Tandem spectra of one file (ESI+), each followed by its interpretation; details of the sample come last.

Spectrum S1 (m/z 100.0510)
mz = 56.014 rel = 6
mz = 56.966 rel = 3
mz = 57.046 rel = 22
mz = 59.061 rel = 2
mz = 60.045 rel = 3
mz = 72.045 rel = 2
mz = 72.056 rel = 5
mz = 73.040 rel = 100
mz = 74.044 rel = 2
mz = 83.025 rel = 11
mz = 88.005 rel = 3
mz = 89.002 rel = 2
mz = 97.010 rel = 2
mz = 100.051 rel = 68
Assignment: Likely formula C3H5N3O ([M+H]+, ion C3H6N3O+). Observed at 0.9 min.
Assigned peaks: 56.014 C2H2NO+ (CH4N2 lost); 57.046 C2H5N2+ (HNCO lost); 73.040 C2H5N2O+ (HCN lost); 83.025 C3H3N2O+ (NH3 lost); 100.051 C3H6N3O+ precursor
Structure candidates for C3H5N3O [M+H]+, most likely first: 16% cyanomethylurea, N#CCNC(N)=O; 7% 5-amino-1H-imidazol-4-ol, Nc1[nH]cnc1O; 6% N=C1OC(=N)C1N (in silico); 5% 4-amino-1,3-dihydroimidazol-2-one, Nc1c[nH]c(=O)[nH]1; 5% 2,5-dihydro-1H-1,3,5-triazin-6-one, O=C1NC=NCN1; 61% not listed

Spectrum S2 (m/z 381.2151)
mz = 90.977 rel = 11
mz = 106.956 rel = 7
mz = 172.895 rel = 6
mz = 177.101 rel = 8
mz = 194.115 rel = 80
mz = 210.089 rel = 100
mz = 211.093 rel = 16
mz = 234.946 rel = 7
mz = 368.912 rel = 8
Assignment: Not annotated. Observed at 3.2 min.

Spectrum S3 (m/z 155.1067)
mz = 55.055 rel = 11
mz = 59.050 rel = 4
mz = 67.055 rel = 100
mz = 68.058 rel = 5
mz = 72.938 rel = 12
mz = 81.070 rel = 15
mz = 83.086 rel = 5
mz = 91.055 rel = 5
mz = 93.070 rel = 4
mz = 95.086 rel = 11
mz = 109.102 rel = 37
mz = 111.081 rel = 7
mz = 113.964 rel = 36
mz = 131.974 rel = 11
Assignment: Likely formula C9H14O2 ([M+H]+, ion C9H15O2+). Observed at 4.0 min.
Assigned peaks: 55.055 C4H7+ (C5H8O2 lost); 59.050 C3H7O+ (C6H8O lost); 67.055 C5H7+ (C4H8O2 lost); 81.070 C6H9+ (C3H6O2 lost); 83.086 C6H11+ (C3H4O2 lost); 91.055 C7H7+ (C2H8O2 lost); 93.070 C7H9+ (C2H6O2 lost); 95.086 C7H11+ (C2H4O2 lost); 109.102 C8H13+ (CH2O2 lost); 111.081 C7H11O+ (C2H4O lost)

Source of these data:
Acquired on: Q Exactive
Study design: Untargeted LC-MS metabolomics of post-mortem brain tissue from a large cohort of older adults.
Run type: standard
Material: standard mix
Data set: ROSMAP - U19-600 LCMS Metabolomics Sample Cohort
